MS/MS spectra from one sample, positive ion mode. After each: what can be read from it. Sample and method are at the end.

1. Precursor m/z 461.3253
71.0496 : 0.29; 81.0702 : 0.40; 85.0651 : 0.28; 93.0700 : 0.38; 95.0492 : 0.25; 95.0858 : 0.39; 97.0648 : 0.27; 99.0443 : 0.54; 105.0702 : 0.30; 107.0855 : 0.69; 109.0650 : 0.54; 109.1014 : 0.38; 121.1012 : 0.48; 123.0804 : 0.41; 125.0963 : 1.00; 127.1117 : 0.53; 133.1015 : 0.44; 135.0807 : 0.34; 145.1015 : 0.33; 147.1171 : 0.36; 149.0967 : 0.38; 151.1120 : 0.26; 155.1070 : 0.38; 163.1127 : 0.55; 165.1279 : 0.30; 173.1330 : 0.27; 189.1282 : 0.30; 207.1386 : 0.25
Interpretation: Ion formula C28H45O5+; adduct and structure open. (p = 0.93). Observed at 4.4 min.
Peak assignments: 207.1386 C13H19O2+; 189.1282 C13H17O+; 173.1330 C13H17+; 165.1279 C11H17O+; 163.1127 C11H15O+; 155.1070 C9H15O2+; 151.1120 C10H15O+; 149.0967 C10H13O+; 147.1171 C11H15+; 145.1015 C11H13+; 135.0807 C9H11O+; 133.1015 C10H13+; 127.1117 C8H15O+; 125.0963 C8H13O+; 123.0804 C8H11O+; 121.1012 C9H13+; 109.1014 C8H13+; 109.0650 C7H9O+; 107.0855 C8H11+; 105.0702 C8H9+; 99.0443 C5H7O2+; 97.0648 C6H9O+; 95.0858 C7H11+; 95.0492 C6H7O+; 93.0700 C7H9+; 85.0651 C5H9O+; 81.0702 C6H9+; 71.0496 C4H7O+

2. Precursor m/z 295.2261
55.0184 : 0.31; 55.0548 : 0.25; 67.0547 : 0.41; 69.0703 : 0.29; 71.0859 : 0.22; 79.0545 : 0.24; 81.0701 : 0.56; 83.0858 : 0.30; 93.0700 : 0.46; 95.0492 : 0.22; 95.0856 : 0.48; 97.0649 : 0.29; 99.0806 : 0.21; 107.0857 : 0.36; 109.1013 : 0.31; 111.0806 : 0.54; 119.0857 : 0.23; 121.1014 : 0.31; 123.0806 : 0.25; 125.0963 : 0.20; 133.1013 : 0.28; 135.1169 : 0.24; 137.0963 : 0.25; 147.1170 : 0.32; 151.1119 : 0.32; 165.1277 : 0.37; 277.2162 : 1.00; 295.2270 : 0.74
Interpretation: Ion formula C18H31O3+; adduct and structure open. (p = 1.00). Observed at 4.4 min.
Peak assignments: 295.2270 C18H31O3+ precursor; 277.2162 C18H29O2+ (loss of H2O); 165.1277 C11H17O+ (loss of C7H14O2); 151.1119 C10H15O+ (loss of C8H16O2); 147.1170 C11H15+ (loss of C7H16O3); 137.0963 C9H13O+ (loss of C9H18O2); 135.1169 C10H15+ (loss of C8H16O3); 133.1013 C10H13+ (loss of C8H18O3); 125.0963 C8H13O+ (loss of C10H18O2); 123.0806 C8H11O+ (loss of C10H20O2); 121.1014 C9H13+ (loss of C9H18O3); 119.0857 C9H11+ (loss of C9H20O3); 111.0806 C7H11O+ (loss of C11H20O2); 109.1013 C8H13+ (loss of C10H18O3); 107.0857 C8H11+ (loss of C10H20O3); 99.0806 C6H11O+ (loss of C12H20O2); 97.0649 C6H9O+ (loss of C12H22O2); 95.0856 C7H11+; 95.0492 C6H7O+; 93.0700 C7H9+; 83.0858 C6H11+; 81.0701 C6H9+; 79.0545 C6H7+; 71.0859 C5H11+; 69.0703 C5H9+; 67.0547 C5H7+; 55.0548 C4H7+; 55.0184 C3H3O+

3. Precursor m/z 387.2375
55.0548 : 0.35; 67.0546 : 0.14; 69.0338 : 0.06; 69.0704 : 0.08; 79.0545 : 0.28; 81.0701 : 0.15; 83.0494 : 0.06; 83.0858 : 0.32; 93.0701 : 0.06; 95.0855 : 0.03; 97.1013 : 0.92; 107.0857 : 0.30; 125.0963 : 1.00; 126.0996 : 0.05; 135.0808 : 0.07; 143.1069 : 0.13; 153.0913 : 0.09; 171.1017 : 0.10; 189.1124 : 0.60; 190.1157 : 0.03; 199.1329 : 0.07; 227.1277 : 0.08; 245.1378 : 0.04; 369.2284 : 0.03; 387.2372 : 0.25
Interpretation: Ion formula C20H35O7+; adduct and structure open. (p = 1.00). Observed at 4.4 min.
Peak assignments: 387.2372 C20H35O7+ precursor; 227.1277 C12H19O4+ (loss of C8H16O3); 199.1329 C11H19O3+ (loss of C9H16O4); 189.1124 C9H17O4+ (loss of C11H18O3); 171.1017 C9H15O3+; 153.0913 C9H13O2+; 143.1069 C8H15O2+; 135.0808 C9H11O+; 125.0963 C8H13O+; 107.0857 C8H11+; 97.1013 C7H13+; 93.0701 C7H9+; 83.0858 C6H11+; 83.0494 C5H7O+; 81.0701 C6H9+; 79.0545 C6H7+; 69.0704 C5H9+; 69.0338 C4H5O+; 67.0546 C5H7+; 55.0548 C4H7+

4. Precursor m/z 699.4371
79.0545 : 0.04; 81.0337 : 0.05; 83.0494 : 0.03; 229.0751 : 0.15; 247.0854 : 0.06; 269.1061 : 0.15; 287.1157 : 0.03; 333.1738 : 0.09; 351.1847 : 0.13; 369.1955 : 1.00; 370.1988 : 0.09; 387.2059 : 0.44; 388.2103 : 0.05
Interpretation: Not annotated. Observed at 4.4 min.

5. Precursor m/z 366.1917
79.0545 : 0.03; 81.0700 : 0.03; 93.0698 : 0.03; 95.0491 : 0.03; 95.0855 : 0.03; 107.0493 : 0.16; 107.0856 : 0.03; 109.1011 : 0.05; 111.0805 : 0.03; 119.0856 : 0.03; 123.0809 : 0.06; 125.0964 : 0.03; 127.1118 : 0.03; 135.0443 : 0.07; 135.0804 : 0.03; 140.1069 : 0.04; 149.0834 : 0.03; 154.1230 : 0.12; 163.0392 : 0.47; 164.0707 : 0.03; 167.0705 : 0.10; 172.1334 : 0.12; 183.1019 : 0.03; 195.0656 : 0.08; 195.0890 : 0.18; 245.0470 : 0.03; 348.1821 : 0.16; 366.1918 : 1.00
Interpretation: Formula C19H27NO6 ([M+H]+), rings plus double bonds: 7. No structure assigned. Observed at 4.4 min.
Peak assignments: 366.1918 C19H28NO6+ precursor; 348.1821 C19H26NO5+ (loss of H2O); 195.0890 C10H13NO3+•; 195.0656 C10H11O4+ (loss of C9H17NO2); 183.1019 C10H15O3+ (loss of C9H13NO3); 172.1334 C9H18NO2+ (loss of C10H10O4); 167.0705 C9H11O3+ (loss of C10H17NO3); 164.0707 C9H10NO2+; 163.0392 C9H7O3+; 154.1230 C9H16NO+; 140.1069 C8H14NO+; 135.0804 C9H11O+; 135.0443 C8H7O2+; 127.1118 C8H15O+; 125.0964 C8H13O+; 123.0809 C8H11O+; 119.0856 C9H11+; 111.0805 C7H11O+; 109.1011 C8H13+; 107.0856 C8H11+; 107.0493 C7H7O+; 95.0855 C7H11+; 95.0491 C6H7O+; 93.0698 C7H9+; 81.0700 C6H9+; 79.0545 C6H7+

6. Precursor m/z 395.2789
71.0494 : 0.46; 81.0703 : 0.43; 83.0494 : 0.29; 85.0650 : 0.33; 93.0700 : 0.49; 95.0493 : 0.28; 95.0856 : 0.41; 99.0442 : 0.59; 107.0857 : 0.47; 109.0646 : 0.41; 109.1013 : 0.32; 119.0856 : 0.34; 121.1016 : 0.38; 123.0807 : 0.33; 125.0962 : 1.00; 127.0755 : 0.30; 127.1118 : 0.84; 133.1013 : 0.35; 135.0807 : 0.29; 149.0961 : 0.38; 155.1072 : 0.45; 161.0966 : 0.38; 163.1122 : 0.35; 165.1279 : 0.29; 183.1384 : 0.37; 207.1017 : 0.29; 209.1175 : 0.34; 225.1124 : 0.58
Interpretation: Ion formula C23H39O5+; adduct and structure open. (p = 0.96). Observed at 4.4 min.
Peak assignments: 225.1124 C12H17O4+ (loss of C11H22O); 209.1175 C12H17O3+ (loss of C11H22O2); 207.1017 C12H15O3+ (loss of C11H24O2); 183.1384 C11H19O2+; 165.1279 C11H17O+; 163.1122 C11H15O+; 161.0966 C11H13O+; 155.1072 C9H15O2+; 149.0961 C10H13O+; 135.0807 C9H11O+; 133.1013 C10H13+; 127.1118 C8H15O+; 127.0755 C7H11O2+; 125.0962 C8H13O+; 123.0807 C8H11O+; 121.1016 C9H13+; 119.0856 C9H11+; 109.1013 C8H13+; 109.0646 C7H9O+; 107.0857 C8H11+; 99.0442 C5H7O2+; 95.0856 C7H11+; 95.0493 C6H7O+; 93.0700 C7H9+; 85.0650 C5H9O+; 83.0494 C5H7O+; 81.0703 C6H9+; 71.0494 C4H7O+

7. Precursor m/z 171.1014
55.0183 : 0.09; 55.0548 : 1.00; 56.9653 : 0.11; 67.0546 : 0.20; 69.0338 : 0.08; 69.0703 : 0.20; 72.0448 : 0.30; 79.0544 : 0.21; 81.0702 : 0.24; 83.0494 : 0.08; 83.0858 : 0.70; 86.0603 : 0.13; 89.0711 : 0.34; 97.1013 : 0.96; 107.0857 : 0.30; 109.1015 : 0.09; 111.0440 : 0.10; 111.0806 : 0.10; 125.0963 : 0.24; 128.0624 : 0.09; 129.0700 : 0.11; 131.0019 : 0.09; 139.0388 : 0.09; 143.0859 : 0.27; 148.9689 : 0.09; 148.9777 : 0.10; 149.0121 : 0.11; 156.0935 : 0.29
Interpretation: Ion formula C9H15O3+; adduct and structure open. Class: Lactones. (p = 1.00). Observed at 4.4 min.
Peak assignments: 125.0963 C8H13O+ (loss of CH2O2); 111.0806 C7H11O+ (loss of C2H4O2); 111.0440 C6H7O2+ (loss of C3H8O); 109.1015 C8H13+ (loss of CH2O3); 107.0857 C8H11+ (loss of CH2O2 + H2O); 97.1013 C7H13+ (loss of C2H2O3); 83.0858 C6H11+ (loss of C3H4O3); 83.0494 C5H7O+ (loss of C4H8O2); 81.0702 C6H9+ (loss of C3H6O3); 79.0544 C6H7+ (loss of C3H8O3); 69.0703 C5H9+ (loss of C4H6O3); 69.0338 C4H5O+ (loss of C5H10O2); 67.0546 C5H7+ (loss of C4H8O3); 55.0548 C4H7+ (loss of C5H8O3); 55.0183 C3H3O+ (loss of C6H12O2)

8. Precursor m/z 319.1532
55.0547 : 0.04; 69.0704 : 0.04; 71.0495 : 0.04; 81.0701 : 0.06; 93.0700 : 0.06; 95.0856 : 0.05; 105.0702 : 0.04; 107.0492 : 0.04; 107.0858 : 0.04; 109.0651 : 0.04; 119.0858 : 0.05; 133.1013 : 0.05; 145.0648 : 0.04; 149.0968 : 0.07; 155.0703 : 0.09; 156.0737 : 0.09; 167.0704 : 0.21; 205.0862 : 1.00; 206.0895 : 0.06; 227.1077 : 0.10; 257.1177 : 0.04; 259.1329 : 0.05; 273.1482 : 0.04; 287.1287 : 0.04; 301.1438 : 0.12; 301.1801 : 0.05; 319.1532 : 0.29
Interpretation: Ion formula C18H23O5+; adduct and structure open. (p = 1.00). Observed at 4.4 min.
Peak assignments: 319.1532 C18H23O5+ precursor; 301.1438 C18H21O4+ (loss of H2O); 259.1329 C16H19O3+ (loss of C2H4O2); 257.1177 C16H17O3+ (loss of C2H6O2); 227.1077 C15H15O2+ (loss of C3H8O3); 205.0862 C12H13O3+ (loss of C6H10O2); 167.0704 C9H11O3+ (loss of C9H12O2); 155.0703 C8H11O3+ (loss of C10H12O2); 149.0968 C10H13O+ (loss of C8H10O4); 133.1013 C10H13+ (loss of C8H10O5); 119.0858 C9H11+; 107.0858 C8H11+; 95.0856 C7H11+; 93.0700 C7H9+; 81.0701 C6H9+; 55.0547 C4H7+

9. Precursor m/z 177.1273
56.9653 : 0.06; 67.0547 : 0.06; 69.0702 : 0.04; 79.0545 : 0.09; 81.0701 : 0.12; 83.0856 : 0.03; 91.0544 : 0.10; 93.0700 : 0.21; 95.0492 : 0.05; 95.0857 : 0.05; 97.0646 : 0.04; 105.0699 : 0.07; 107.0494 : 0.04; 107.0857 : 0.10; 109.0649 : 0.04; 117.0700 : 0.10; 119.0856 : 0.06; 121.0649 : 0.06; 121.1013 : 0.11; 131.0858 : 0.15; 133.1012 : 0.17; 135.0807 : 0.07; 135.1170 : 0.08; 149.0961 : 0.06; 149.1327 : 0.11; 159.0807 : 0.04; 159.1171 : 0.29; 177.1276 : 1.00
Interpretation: Ion formula C12H17O+; adduct and structure open. (p = 1.00). Observed at 4.4 min.
Peak assignments: 177.1276 C12H17O+ precursor; 159.1171 C12H15+ (loss of H2O); 149.1327 C11H17+ (loss of CO); 149.0961 C10H13O+ (loss of C2H4); 135.1170 C10H15+ (loss of C2H2O); 135.0807 C9H11O+ (loss of C3H6); 133.1012 C10H13+ (loss of C2H4O); 131.0858 C10H11+ (loss of C2H6O); 121.1013 C9H13+ (loss of C3H4O); 121.0649 C8H9O+ (loss of C4H8); 119.0856 C9H11+ (loss of C3H6O); 117.0700 C9H9+ (loss of C3H8O); 109.0649 C7H9O+ (loss of C5H8); 107.0857 C8H11+ (loss of C4H6O); 107.0494 C7H7O+ (loss of C5H10); 105.0699 C8H9+ (loss of C4H8O); 97.0646 C6H9O+ (loss of C6H8); 95.0857 C7H11+ (loss of C5H6O); 95.0492 C6H7O+ (loss of C6H10); 93.0700 C7H9+ (loss of C5H8O); 91.0544 C7H7+ (loss of C5H10O); 83.0856 C6H11+ (loss of C6H6O); 81.0701 C6H9+ (loss of C6H8O); 79.0545 C6H7+ (loss of C6H10O); 69.0702 C5H9+ (loss of C7H8O); 67.0547 C5H7+ (loss of C7H10O)

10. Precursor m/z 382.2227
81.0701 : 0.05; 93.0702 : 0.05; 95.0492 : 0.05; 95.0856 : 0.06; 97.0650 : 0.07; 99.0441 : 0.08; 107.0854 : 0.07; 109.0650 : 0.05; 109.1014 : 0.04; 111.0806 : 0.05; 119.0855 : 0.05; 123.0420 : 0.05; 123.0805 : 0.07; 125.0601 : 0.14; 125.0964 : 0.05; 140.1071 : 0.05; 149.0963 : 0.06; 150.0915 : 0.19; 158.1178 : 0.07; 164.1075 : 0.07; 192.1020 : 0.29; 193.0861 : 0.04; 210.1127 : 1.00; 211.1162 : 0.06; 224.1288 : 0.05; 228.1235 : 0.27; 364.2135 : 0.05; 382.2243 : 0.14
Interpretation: Ion C20H32NO6+; neutral C20H31NO6, RDBE 6; structure open. Observed at 4.4 min.
Peak assignments: 382.2243 C20H32NO6+ precursor; 364.2135 C20H30NO5+ (loss of H2O); 228.1235 C11H18NO4+ (loss of C9H14O2); 224.1288 C12H18NO3+ (loss of C8H14O3); 210.1127 C11H16NO3+ (loss of C9H16O3); 193.0861 C11H13O3+ (loss of C9H19NO3); 192.1020 C11H14NO2+ (loss of C9H18O4); 164.1075 C10H14NO+; 158.1178 C8H16NO2+; 150.0915 C9H12NO+; 149.0963 C10H13O+; 140.1071 C8H14NO+; 125.0964 C8H13O+; 125.0601 C7H9O2+; 123.0805 C8H11O+; 119.0855 C9H11+; 111.0806 C7H11O+; 109.1014 C8H13+; 109.0650 C7H9O+; 107.0854 C8H11+; 99.0441 C5H7O2+; 97.0650 C6H9O+; 95.0856 C7H11+; 95.0492 C6H7O+; 93.0702 C7H9+; 81.0701 C6H9+

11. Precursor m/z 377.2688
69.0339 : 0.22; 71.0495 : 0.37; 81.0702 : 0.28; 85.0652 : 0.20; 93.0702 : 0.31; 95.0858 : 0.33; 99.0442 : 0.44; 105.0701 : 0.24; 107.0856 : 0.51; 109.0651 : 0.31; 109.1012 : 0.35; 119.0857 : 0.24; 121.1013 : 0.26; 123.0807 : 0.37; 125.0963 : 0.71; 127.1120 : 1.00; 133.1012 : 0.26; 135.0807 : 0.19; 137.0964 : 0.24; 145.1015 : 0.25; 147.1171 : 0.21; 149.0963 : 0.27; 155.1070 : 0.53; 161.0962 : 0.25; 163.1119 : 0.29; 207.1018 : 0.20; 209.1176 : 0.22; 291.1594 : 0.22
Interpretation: Ion formula C23H37O4+; adduct and structure open. Another ion of the same compound would help confirm this. (p = 0.93). Observed at 4.4 min.
Peak assignments: 291.1594 C17H23O4+ (loss of C6H14); 209.1176 C12H17O3+ (loss of C11H20O); 207.1018 C12H15O3+ (loss of C11H22O); 163.1119 C11H15O+; 161.0962 C11H13O+; 155.1070 C9H15O2+; 149.0963 C10H13O+; 147.1171 C11H15+; 145.1015 C11H13+; 137.0964 C9H13O+; 135.0807 C9H11O+; 133.1012 C10H13+; 127.1120 C8H15O+; 125.0963 C8H13O+; 123.0807 C8H11O+; 121.1013 C9H13+; 119.0857 C9H11+; 109.1012 C8H13+; 109.0651 C7H9O+; 107.0856 C8H11+; 105.0701 C8H9+; 99.0442 C5H7O2+; 95.0858 C7H11+; 93.0702 C7H9+; 85.0652 C5H9O+; 81.0702 C6H9+; 71.0495 C4H7O+; 69.0339 C4H5O+

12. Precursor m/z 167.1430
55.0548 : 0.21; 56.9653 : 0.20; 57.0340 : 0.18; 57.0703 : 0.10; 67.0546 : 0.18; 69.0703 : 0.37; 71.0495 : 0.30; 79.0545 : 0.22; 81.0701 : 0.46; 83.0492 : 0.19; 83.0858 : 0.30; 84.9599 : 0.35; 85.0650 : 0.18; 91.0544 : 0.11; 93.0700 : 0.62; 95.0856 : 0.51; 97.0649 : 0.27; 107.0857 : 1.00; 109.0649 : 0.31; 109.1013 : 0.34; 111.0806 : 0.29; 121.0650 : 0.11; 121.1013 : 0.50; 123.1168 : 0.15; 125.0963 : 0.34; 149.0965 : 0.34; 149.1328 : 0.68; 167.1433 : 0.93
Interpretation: Ion formula C11H19O+; adduct and structure open. (p = 1.00). Observed at 4.4 min.
Peak assignments: 167.1433 C11H19O+ precursor; 149.1328 C11H17+ (loss of H2O); 125.0963 C8H13O+ (loss of C3H6); 123.1168 C9H15+ (loss of C2H4O); 121.1013 C9H13+ (loss of C2H6O); 111.0806 C7H11O+ (loss of C4H8); 109.1013 C8H13+ (loss of C3H6O); 109.0649 C7H9O+ (loss of C4H10); 107.0857 C8H11+ (loss of C3H8O); 97.0649 C6H9O+ (loss of C5H10); 95.0856 C7H11+ (loss of C4H8O); 93.0700 C7H9+ (loss of C4H10O); 91.0544 C7H7+ (loss of C4H12O); 85.0650 C5H9O+ (loss of C6H10); 83.0858 C6H11+ (loss of C5H8O); 83.0492 C5H7O+ (loss of C6H12); 81.0701 C6H9+ (loss of C5H10O); 79.0545 C6H7+ (loss of C5H12O); 71.0495 C4H7O+ (loss of C7H12); 69.0703 C5H9+ (loss of C6H10O); 67.0546 C5H7+ (loss of C6H12O); 57.0703 C4H9+ (loss of C7H10O); 57.0340 C3H5O+ (loss of C8H14); 55.0548 C4H7+ (loss of C7H12O)

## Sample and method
Source: Homo sapiens
Acquired on: Q Exactive
Preparation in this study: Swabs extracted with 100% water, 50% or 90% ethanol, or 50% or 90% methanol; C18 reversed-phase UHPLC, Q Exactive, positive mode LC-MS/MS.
Swab type: S3
Material: feces
Extract: 100% water
Method: C18 RP-UHPLC Q Exactive positive
Title: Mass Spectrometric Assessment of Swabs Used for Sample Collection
Keywords: Swab, metabolomics, GNPS, feces
